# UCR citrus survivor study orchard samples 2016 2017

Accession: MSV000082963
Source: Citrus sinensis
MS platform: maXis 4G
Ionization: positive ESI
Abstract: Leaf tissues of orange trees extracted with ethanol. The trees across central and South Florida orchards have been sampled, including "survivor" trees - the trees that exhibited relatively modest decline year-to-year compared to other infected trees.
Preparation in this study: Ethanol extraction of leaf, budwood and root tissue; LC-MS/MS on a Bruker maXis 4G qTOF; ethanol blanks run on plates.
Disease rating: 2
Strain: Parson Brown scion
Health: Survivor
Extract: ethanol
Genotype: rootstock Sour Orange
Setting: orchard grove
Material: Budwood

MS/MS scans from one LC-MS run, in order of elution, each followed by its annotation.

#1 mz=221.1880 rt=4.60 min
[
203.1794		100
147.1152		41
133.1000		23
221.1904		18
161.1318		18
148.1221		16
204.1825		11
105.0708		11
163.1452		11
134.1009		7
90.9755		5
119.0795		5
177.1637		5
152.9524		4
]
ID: Ion formula C15H25O+; adduct and structure open.
Structure candidates for C15H24O [M+H]+, most likely first: b-Caryophyllene oxide, C=C1CCC2OC2(C)CCC2C1CC2(C)C (0.10); Nootkatol, C=C(C)C1CCC2=CC(O)CC(C)C2(C)C1 (0.06); Cyperol, C=C(C)C1CCC2(C)CCC(O)C(C)=C2C1 (0.03); other (0.81)
Peak formulas, by exact mass: 133.1000 C10H13+ (C5H12O lost); 147.1152 C11H15+ (C4H10O lost); 161.1318 C12H17+ (C3H8O lost); 177.1637 C13H21+ (C2H4O lost); 203.1794 C15H23+ (H2O lost); 221.1904 precursor

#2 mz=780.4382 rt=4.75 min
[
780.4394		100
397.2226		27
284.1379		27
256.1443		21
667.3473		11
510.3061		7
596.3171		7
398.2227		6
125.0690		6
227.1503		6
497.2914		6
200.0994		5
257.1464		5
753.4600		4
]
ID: Ion C39H58N9O8+, likely [M+H]+ of C39H57N9O8; structure open. Class: Carboxylic acids and derivatives.
Peak formulas, by exact mass: 284.1379 C16H18N3O2+; 667.3473 C33H47N8O7+ (C6H11NO lost); 780.4394 precursor

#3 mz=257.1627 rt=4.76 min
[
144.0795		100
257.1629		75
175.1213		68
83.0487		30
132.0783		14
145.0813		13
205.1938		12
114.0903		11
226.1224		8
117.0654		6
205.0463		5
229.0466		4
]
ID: Ion C16H21N2O+, likely [M+H]+ of C16H20N2O; structure open. Class: Indoles and derivatives.
Structure candidates for C16H20N2O [M+H]+, most likely first: CC(C)=CC(=O)N(C)CCc1c[nH]c2ccccc12 (in silico) (0.16); other (0.84)
Peak formulas, by exact mass: 83.0487 C5H7O+ (C11H14N2 lost); 114.0903 C6H12NO+ (C10H9N lost); 144.0795 C10H10N+ (C6H11NO lost); 175.1213 C11H15N2+ (C5H6O lost); 226.1224 C15H16NO+ (CH5N lost); 257.1629 precursor

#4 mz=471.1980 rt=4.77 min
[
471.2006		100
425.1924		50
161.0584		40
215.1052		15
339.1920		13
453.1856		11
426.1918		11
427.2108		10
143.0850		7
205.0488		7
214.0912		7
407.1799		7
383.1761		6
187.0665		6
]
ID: Ion formula C26H31O8+; adduct and structure open.
Peak formulas, by exact mass: 143.0850 C11H11+; 161.0584 C10H9O2+; 205.0488 C11H9O4+; 215.1052 C14H15O2+; 339.1920 C22H27O3+ (C4H4O5 lost); 407.1799 C25H27O5+ (CH2O2 + H2O lost); 425.1924 C25H29O6+ (CH2O2 lost); 427.2108 C25H31O6+ (CO2 lost); 453.1856 C26H29O7+ (H2O lost); 471.2006 precursor

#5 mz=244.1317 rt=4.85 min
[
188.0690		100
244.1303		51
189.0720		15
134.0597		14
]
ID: Ion formula C15H18NO2+; adduct and structure open. Class: Quinolines and derivatives. Possibly formed in the source.
Peak formulas, by exact mass: 134.0597 C8H8NO+ (C7H10O lost); 188.0690 C11H10NO2+ (C4H8 lost); 244.1303 precursor

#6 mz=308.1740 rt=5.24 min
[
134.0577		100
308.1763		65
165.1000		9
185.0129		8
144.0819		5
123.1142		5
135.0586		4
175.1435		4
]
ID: Unassigned.

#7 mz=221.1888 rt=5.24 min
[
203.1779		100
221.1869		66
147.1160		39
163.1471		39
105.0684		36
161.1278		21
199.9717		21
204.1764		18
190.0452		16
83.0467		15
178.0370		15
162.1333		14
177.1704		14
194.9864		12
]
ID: Ion formula C15H25O+; adduct and structure open.
Structure candidates for C15H24O [M+H]+, most likely first: b-Caryophyllene oxide, C=C1CCC2OC2(C)CCC2C1CC2(C)C (0.07); C=C(C)C1CC=C2C(O)CCC(C)C2(C)C1 (0.06); Cyperol, C=C(C)C1CCC2(C)CCC(O)C(C)=C2C1 (0.05); other (0.82)
Peak formulas, by exact mass: 105.0684 C8H9+ (C7H16O lost); 147.1160 C11H15+ (C4H10O lost); 163.1471 C12H19+ (C3H6O lost); 203.1779 C15H23+ (H2O lost); 221.1869 precursor

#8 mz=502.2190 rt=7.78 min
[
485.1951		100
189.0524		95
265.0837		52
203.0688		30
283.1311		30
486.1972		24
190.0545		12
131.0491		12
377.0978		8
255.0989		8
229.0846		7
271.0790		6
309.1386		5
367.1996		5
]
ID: Ion C30H32NO6+, likely [M+NH4]+ of C30H28O6; structure open. Class: Coumarins and derivatives.
Peak formulas, by exact mass: 131.0491 C9H7O+; 189.0524 C11H9O3+; 203.0688 C12H11O3+; 229.0846 C14H13O3+; 255.0989 C16H15O3+; 265.0837 C17H13O3+; 283.1311 C18H19O3+; 377.0978 C22H17O6+ (C8H15N lost); 485.1951 C30H29O6+ (NH3 lost)
